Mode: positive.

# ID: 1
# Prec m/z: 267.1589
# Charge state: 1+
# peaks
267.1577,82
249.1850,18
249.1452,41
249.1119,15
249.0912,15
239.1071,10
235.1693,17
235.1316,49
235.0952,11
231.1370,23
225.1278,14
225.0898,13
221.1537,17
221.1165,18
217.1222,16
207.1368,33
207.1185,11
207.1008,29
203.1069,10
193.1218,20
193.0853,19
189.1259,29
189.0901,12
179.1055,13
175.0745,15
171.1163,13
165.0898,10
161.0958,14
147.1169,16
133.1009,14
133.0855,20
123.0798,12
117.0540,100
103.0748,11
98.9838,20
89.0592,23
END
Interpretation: Composition C15H23O4+; not identified further. It comes off at 0.8 min.
Peak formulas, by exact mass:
- 103.0748 C5H11O2+
- 117.0540 C5H9O3+
- 123.0798 C8H11O+
- 133.1009 C10H13+
- 147.1169 C11H15+
- 161.0958 C11H13O+
- 165.0898 C10H13O2+
- 171.1163 C13H15+ (loss of C2H8O4)
- 179.1055 C11H15O2+ (loss of C4H8O2)
- 189.0901 C12H13O2+ (loss of C3H10O2)
- 189.1259 C13H17O+ (loss of C2H6O3)
- 193.0853 C11H13O3+ (loss of C4H10O)
- 193.1218 C12H17O2+ (loss of C3H6O2)
- 207.1008 C12H15O3+ (loss of C3H8O)
- 207.1368 C13H19O2+ (loss of C2H4O2)
- 221.1165 C13H17O3+ (loss of C2H6O)
- 231.1370 C15H19O2+ (loss of 2 H2O)
- 235.1316 C14H19O3+ (loss of CH4O)
- 267.1577 C15H23O4+ precursor

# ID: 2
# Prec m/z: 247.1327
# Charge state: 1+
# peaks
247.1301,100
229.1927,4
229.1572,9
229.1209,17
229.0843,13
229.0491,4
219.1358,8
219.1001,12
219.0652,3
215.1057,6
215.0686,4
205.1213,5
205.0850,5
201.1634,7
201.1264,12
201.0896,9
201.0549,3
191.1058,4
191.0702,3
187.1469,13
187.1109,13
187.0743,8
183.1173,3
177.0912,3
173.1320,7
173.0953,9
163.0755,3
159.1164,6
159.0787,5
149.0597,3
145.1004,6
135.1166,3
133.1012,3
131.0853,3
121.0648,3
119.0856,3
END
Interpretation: Composition C15H19O3+; not identified further. It comes off at 0.2 min.
Peak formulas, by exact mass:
- 119.0856 C9H11+
- 121.0648 C8H9O+
- 131.0853 C10H11+
- 133.1012 C10H13+
- 135.1166 C10H15+
- 145.1004 C11H13+
- 149.0597 C9H9O2+ (loss of C6H10O)
- 159.0787 C11H11O+ (loss of C4H8O2)
- 159.1164 C12H15+ (loss of C3H4O3)
- 173.0953 C12H13O+ (loss of C3H6O2)
- 173.1320 C13H17+ (loss of C2H2O3)
- 187.0743 C12H11O2+ (loss of C3H8O)
- 187.1109 C13H15O+ (loss of C2H4O2)
- 191.1058 C12H15O2+ (loss of C3H4O)
- 201.0896 C13H13O2+ (loss of C2H6O)
- 201.1264 C14H17O+ (loss of CH2O2)
- 205.0850 C12H13O3+ (loss of C3H6)
- 205.1213 C13H17O2+ (loss of C2H2O)
- 215.1057 C14H15O2+ (loss of CH4O)
- 219.1001 C13H15O3+ (loss of C2H4)
- 219.1358 C14H19O2+ (loss of CO)
- 229.1209 C15H17O2+ (loss of H2O)
- 247.1301 C15H19O3+ precursor

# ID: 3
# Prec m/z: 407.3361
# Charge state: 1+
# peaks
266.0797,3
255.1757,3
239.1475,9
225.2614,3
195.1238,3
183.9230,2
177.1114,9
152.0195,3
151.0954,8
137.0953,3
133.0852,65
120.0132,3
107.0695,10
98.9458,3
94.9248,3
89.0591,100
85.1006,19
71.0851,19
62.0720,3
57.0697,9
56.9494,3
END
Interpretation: Tentative: Laureth-5 (C22H46O6, [M+H]+), OCCOCCOCCOCCOCCOCCCCCCCCCCCC, or a close isomer. The spectrum does not place double bonds or branches. Compound class: Organic oxygen compounds / Organooxygen compounds. It comes off at 0.1 min.
Peak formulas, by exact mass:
- 57.0697 C4H9+
- 71.0851 C5H11+
- 85.1006 C6H13+
- 151.0954 C6H15O4+
- 239.1475 C10H23O6+

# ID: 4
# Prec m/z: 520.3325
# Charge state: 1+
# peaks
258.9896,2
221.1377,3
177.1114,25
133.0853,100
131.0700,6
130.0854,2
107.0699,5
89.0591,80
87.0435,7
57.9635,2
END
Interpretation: Tentative: undecaethylene glycol (C22H46O12, [M+NH4]+), OCCOCCOCCOCCOCCOCCOCCOCCOCCOCCOCCO, or a close isomer. It comes off at 3.9 min.
Peak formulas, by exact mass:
- 87.0435 C4H7O2+
- 89.0591 C4H9O2+
- 131.0700 C6H11O3+
- 133.0853 C6H13O3+
- 177.1114 C8H17O4+
- 221.1377 C10H21O5+

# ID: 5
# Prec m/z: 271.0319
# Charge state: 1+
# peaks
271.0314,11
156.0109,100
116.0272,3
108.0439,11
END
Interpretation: [M+H]+ of C9H10N4O2S2: sulfamethizole, Cc1nnc(NS(=O)(=O)c2ccc(N)cc2)s1. Class: Benzene and substituted derivatives. It comes off at 3.8 min.
Peak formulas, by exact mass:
- 108.0439 C6H6NO+
- 156.0109 C6H6NO2S+ from *S(=O)(=O)c1ccc(N)cc1
- 271.0314 C9H11N4O2S2+ precursor
Structure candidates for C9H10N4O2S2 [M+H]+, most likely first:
- sulfamethizole, Cc1nnc(NS(=O)(=O)c2ccc(N)cc2)s1: 0.92
- other: 0.08

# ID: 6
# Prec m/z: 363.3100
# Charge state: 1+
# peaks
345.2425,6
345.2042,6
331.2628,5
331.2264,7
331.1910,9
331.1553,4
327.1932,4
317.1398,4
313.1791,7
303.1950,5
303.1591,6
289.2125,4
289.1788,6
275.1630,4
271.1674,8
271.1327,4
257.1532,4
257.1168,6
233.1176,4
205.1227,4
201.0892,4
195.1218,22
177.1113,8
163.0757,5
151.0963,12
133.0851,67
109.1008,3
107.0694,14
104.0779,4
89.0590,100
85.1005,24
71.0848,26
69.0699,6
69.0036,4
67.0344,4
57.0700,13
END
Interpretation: Level 3: C20H42O5 | [M+H]+ | 3,6,9,12-Tetraoxatetracosan-1-ol or isomer | CCCCCCCCCCCCOCCOCCOCCOCCO Chain isomers are possible. It comes off at 0.4 min.
Peak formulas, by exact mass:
- 57.0700 C4H9+
- 69.0699 C5H9+
- 71.0848 C5H11+
- 85.1005 C6H13+
- 107.0694 C4H11O3+
- 151.0963 C6H15O4+
- 195.1218 C8H19O5+

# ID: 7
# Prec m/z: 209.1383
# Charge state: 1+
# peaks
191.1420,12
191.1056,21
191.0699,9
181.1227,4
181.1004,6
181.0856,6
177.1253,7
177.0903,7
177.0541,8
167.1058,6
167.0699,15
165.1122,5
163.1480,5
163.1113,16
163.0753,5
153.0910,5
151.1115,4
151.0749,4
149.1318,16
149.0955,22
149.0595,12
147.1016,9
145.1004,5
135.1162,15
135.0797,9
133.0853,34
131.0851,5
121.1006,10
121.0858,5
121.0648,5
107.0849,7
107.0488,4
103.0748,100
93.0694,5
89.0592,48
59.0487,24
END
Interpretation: Likely formula C9H20O5 ([M+H]+, ion C9H21O5+). Class: Organooxygen compounds. It comes off at 0.9 min.
Peak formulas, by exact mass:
- 59.0487 C3H7O+
- 89.0592 C4H9O2+
- 93.0694 C7H9+
- 103.0748 C5H11O2+
- 107.0849 C8H11+
- 121.0648 C8H9O+ (loss of CH12O4)
- 121.0858 C5H13O3+ (loss of C4H8O2)
- 133.0853 C6H13O3+ (loss of C3H8O2)
- 147.1016 C7H15O3+ (loss of C2H6O2)
Structure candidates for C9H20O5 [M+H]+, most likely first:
- COCCOCCOCCOCCO: 0.52
- other: 0.48

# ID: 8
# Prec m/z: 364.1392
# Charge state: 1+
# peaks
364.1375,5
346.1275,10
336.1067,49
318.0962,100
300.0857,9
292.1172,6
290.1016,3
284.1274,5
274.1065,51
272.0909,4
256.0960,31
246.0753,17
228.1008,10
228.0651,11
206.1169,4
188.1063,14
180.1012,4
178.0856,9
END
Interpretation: Likely formula C18H21NO7 ([M+H]+, ion C18H22NO7+). It comes off at 3.4 min.
Peak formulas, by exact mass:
- 178.0856 C10H12NO2+
- 180.1012 C10H14NO2+
- 188.1063 C12H14NO+
- 228.0651 C13H10NO3+
- 228.1008 C14H14NO2+
- 246.0753 C13H12NO4+
- 256.0960 C15H14NO3+
- 274.1065 C15H16NO4+ (loss of C3H6O3)
- 284.1274 C17H18NO3+ (loss of CH4O4)
- 292.1172 C15H18NO5+ (loss of C3H4O2)
- 300.0857 C16H14NO5+ (loss of C2H8O2)
- 318.0962 C16H16NO6+ (loss of C2H6O)
- 336.1067 C16H18NO7+ (loss of C2H4)
- 346.1275 C18H20NO6+ (loss of H2O)
- 364.1375 C18H22NO7+ precursor

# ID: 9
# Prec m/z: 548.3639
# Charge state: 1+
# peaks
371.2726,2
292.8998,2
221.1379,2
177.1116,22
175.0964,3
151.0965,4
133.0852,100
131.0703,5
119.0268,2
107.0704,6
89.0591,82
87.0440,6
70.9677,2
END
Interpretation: Likely formula C24H50O12 ([M+NH4]+, ion C24H54NO12+). Class: Organooxygen compounds. It comes off at 3.9 min.
Peak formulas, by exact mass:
- 87.0440 C4H7O2+
- 89.0591 C4H9O2+
- 107.0704 C4H11O3+
- 131.0703 C6H11O3+
- 133.0852 C6H13O3+
- 177.1116 C8H17O4+
Structure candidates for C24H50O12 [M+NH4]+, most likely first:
- CCOCCOCCOCCOCCOCCOCCOCCOCCOCCOCCOCCO (in silico): 0.13
- other: 0.87

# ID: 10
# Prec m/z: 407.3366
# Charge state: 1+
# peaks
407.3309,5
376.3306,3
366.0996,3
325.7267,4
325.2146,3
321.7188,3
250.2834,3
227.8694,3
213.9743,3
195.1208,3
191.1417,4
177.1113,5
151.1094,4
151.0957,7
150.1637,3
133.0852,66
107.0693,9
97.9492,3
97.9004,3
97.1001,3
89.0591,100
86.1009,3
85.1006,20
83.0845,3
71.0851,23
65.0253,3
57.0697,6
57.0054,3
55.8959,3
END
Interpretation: C22H46O6, [M+H]+: Laureth-5 or an isomer (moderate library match). CCCCCCCCCCCCOCCOCCOCCOCCOCCO Chain isomers are possible. Compound class: Organooxygen compounds. It comes off at 0.5 min.
Peak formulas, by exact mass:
- 57.0697 C4H9+
- 71.0851 C5H11+
- 83.0845 C6H11+
- 85.1006 C6H13+
- 97.1001 C7H13+
- 151.0957 C6H15O4+
- 195.1208 C8H19O5+
- 407.3309 C22H47O6+ precursor

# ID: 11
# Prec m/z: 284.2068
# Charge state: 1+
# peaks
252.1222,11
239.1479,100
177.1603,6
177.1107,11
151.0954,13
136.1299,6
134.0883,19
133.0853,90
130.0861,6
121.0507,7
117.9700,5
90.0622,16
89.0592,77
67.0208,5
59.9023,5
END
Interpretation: Likely formula C12H26O6 ([M+NH4]+, ion C12H30NO6+). Class: Organooxygen compounds. It comes off at 1.5 min.
Peak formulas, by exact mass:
- 89.0592 C4H9O2+
- 133.0853 C6H13O3+
- 151.0954 C6H15O4+
- 239.1479 C10H23O6+ (loss of C2H7N)
Structure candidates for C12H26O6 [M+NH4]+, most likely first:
- 3,6,9,12,15-Pentaoxaheptadecan-1-ol, CCOCCOCCOCCOCCOCCO: 0.51
- other: 0.49

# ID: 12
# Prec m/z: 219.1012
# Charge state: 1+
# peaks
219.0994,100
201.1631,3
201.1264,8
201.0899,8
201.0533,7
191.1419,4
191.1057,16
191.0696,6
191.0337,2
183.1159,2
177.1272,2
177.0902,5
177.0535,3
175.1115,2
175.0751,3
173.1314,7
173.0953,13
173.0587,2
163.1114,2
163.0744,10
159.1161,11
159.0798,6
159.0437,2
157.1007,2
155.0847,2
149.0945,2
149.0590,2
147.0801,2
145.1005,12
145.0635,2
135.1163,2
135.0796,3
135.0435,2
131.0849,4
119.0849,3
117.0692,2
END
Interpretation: Composition C13H15O3+; not identified further. It comes off at 0.4 min.
Peak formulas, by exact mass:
- 117.0692 C9H9+
- 119.0849 C9H11+
- 131.0849 C10H11+ (loss of C3H4O3)
- 135.0435 C8H7O2+ (loss of C5H8O)
- 135.0796 C9H11O+ (loss of C4H4O2)
- 135.1163 C10H15+ (loss of C3O3)
- 145.0635 C10H9O+ (loss of C3H6O2)
- 145.1005 C11H13+ (loss of C2H2O3)
- 147.0801 C10H11O+ (loss of C3H4O2)
- 149.0590 C9H9O2+ (loss of C4H6O)
- 149.0945 C10H13O+ (loss of C3H2O2)
- 155.0847 C12H11+ (loss of CH2O2 + H2O)
- 157.1007 C12H13+ (loss of CH2O3)
- 159.0437 C10H7O2+ (loss of C3H8O)
- 159.0798 C11H11O+ (loss of C2H4O2)
- 163.0744 C10H11O2+ (loss of C3H4O)
- 163.1114 C11H15O+ (loss of C2O2)
- 173.0587 C11H9O2+ (loss of C2H6O)
- 173.0953 C12H13O+ (loss of CH2O2)
- 175.0751 C11H11O2+ (loss of C2H4O)
- 175.1115 C12H15O+ (loss of CO2)
- 177.0535 C10H9O3+ (loss of C3H6)
- 177.0902 C11H13O2+ (loss of C2H2O)
- 191.0696 C11H11O3+ (loss of C2H4)
- 191.1057 C12H15O2+ (loss of CO)
- 201.0899 C13H13O2+ (loss of H2O)
- 219.0994 C13H15O3+ precursor

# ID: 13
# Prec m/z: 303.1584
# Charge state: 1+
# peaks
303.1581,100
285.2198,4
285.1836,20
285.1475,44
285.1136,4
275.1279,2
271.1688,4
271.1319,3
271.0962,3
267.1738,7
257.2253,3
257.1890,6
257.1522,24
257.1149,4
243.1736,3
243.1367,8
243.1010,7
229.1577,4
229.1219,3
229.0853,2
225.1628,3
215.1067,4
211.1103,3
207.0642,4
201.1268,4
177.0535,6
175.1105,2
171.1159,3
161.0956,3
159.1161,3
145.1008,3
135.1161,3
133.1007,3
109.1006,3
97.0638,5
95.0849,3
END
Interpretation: Composition C18H23O4+; not identified further. Possibly formed in the source. It comes off at 0.4 min.
Peak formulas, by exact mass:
- 95.0849 C7H11+
- 97.0638 C6H9O+
- 109.1006 C8H13+
- 133.1007 C10H13+
- 135.1161 C10H15+
- 145.1008 C11H13+
- 159.1161 C12H15+
- 161.0956 C11H13O+
- 171.1159 C13H15+
- 175.1105 C12H15O+
- 177.0535 C10H9O3+
- 201.1268 C14H17O+
- 207.0642 C11H11O4+ (loss of C7H12)
- 211.1103 C15H15O+ (loss of C3H8O3)
- 225.1628 C17H21+ (loss of CH2O4)
- 229.0853 C14H13O3+ (loss of C4H10O)
- 229.1219 C15H17O2+ (loss of C3H6O2)
- 229.1577 C16H21O+ (loss of C2H2O3)
- 243.1010 C15H15O3+ (loss of C3H8O)
- 243.1367 C16H19O2+ (loss of C2H4O2)
- 257.1149 C16H17O3+ (loss of C2H6O)
- 257.1522 C17H21O2+ (loss of CH2O2)
- 271.1319 C17H19O3+ (loss of CH4O)
- 285.1475 C18H21O3+ (loss of H2O)
- 303.1581 C18H23O4+ precursor

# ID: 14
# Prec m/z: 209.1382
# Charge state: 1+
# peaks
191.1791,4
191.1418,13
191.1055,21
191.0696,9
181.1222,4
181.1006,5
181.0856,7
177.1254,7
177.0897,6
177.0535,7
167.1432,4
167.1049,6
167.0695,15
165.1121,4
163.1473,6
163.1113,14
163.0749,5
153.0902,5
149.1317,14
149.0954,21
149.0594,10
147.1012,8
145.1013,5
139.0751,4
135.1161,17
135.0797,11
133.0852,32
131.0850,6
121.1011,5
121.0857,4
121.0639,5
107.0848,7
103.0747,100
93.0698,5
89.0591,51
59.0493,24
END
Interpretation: Likely formula C9H20O5 ([M+H]+, ion C9H21O5+). Class: Organooxygen compounds. It comes off at 1.3 min.
Peak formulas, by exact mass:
- 59.0493 C3H7O+
- 89.0591 C4H9O2+
- 93.0698 C7H9+
- 103.0747 C5H11O2+
- 107.0848 C8H11+
- 121.0639 C8H9O+ (loss of CH12O4)
- 121.0857 C5H13O3+ (loss of C4H8O2)
- 133.0852 C6H13O3+ (loss of C3H8O2)
- 147.1012 C7H15O3+ (loss of C2H6O2)
Structure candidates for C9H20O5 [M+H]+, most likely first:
- COCCOCCOCCOCCO: 0.52
- other: 0.48

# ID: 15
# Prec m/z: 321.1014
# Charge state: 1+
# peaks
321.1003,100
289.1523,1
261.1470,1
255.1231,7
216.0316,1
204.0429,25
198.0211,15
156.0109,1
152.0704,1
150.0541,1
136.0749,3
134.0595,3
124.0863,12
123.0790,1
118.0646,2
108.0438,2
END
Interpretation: Level 2: N4-Acetylsulfamethazine | C14H16N4O3S | [M+H]+ | c1cc(S(=O)(=O)Nc2nc(C)cc(C)n2)ccc1N=C(C)O. (Benzenoids / Benzene and substituted derivatives). It comes off at 3.7 min.
Peak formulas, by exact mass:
- 118.0646 C8H8N+
- 123.0790 C8H11O+
- 124.0863 C6H10N3+ from *Nc1nc(C)cc(C)n1
- 134.0595 C8H8NO+ from *c1ccc(N=C(C)O)cc1
- 136.0749 C8H10NO+ from *c1ccc(N=C(C)O)cc1
- 150.0541 C8H8NO2+
- 156.0109 C6H6NO2S+
- 198.0211 C8H8NO3S+ from *S(=O)(=O)c1ccc(N=C(C)O)cc1
- 204.0429 C6H10N3O3S+
- 255.1231 C14H15N4O+ (loss of H2O2S)
- 321.1003 C14H17N4O3S+ precursor

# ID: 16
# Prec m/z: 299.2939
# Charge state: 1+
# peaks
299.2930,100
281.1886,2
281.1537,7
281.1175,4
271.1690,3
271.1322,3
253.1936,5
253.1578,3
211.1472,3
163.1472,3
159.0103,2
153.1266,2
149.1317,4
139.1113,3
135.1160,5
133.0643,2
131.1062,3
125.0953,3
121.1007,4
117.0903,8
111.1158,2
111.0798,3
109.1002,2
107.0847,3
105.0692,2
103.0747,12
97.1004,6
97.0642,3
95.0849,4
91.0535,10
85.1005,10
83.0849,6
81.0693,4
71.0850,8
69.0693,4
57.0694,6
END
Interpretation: Likely formula C19H38O2 ([M+H]+, ion C19H39O2+). It comes off at 0.3 min.
Peak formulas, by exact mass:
- 57.0694 C4H9+
- 69.0693 C5H9+
- 71.0850 C5H11+
- 81.0693 C6H9+
- 83.0849 C6H11+
- 85.1005 C6H13+
- 95.0849 C7H11+
- 97.0642 C6H9O+
- 97.1004 C7H13+
- 103.0747 C5H11O2+
- 107.0847 C8H11+
- 109.1002 C8H13+
- 111.0798 C7H11O+
- 111.1158 C8H15+
- 117.0903 C6H13O2+
- 121.1007 C9H13+
- 125.0953 C8H13O+
- 131.1062 C7H15O2+
- 135.1160 C10H15+
- 139.1113 C9H15O+
- 149.1317 C11H17+
- 153.1266 C10H17O+
- 163.1472 C12H19+
- 299.2930 C19H39O2+ precursor
Structure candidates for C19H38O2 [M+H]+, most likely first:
- Methyl stearate, CCCCCCCCCCCCCCCCCC(=O)OC: 0.20
- other: 0.80

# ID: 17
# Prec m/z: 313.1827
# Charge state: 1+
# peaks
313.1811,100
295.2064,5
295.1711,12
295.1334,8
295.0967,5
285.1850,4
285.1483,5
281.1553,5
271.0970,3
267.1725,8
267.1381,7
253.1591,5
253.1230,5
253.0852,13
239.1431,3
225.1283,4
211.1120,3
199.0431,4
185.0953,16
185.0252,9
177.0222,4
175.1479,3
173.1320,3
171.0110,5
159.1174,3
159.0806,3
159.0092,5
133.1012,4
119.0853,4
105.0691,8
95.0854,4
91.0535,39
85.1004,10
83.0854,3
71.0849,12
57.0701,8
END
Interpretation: Likely formula C17H28O3S ([M+H]+, ion C17H29O3S+). Class: Benzene and substituted derivatives. It comes off at 0.4 min.
Peak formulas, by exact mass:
- 57.0701 C4H9+
- 71.0849 C5H11+
- 83.0854 C6H11+
- 85.1004 C6H13+
- 91.0535 C7H7+
- 95.0854 C7H11+
- 105.0691 C8H9+
- 119.0853 C9H11+
- 133.1012 C10H13+
- 159.0092 C6H7O3S+
- 159.0806 C11H11O+
- 171.0110 C7H7O3S+
- 173.1320 C13H17+
- 175.1479 C13H19+
- 185.0252 C8H9O3S+
- 281.1553 C16H25O2S+ (loss of CH4O)
- 295.1711 C17H27O2S+ (loss of H2O)
- 313.1811 C17H29O3S+ precursor

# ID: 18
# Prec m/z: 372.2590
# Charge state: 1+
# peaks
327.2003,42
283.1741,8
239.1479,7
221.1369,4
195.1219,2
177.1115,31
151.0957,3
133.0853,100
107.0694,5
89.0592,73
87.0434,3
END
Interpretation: Likely formula C16H34O8 ([M+NH4]+, ion C16H38NO8+). Class: Organooxygen compounds. It comes off at 3.0 min.
Peak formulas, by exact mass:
- 89.0592 C4H9O2+
- 107.0694 C4H11O3+
- 133.0853 C6H13O3+
- 177.1115 C8H17O4+
- 239.1479 C10H23O6+
- 283.1741 C12H27O7+ (loss of C4H11NO)
- 327.2003 C14H31O8+ (loss of C2H7N)
Structure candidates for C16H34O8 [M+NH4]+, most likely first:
- CCOCCOCCOCCOCCOCCOCCOCCO: 0.20
- other: 0.80

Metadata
Mass spectrometer: LTQ Orbitrap Elite
Sample: run type: pooled QC
Study: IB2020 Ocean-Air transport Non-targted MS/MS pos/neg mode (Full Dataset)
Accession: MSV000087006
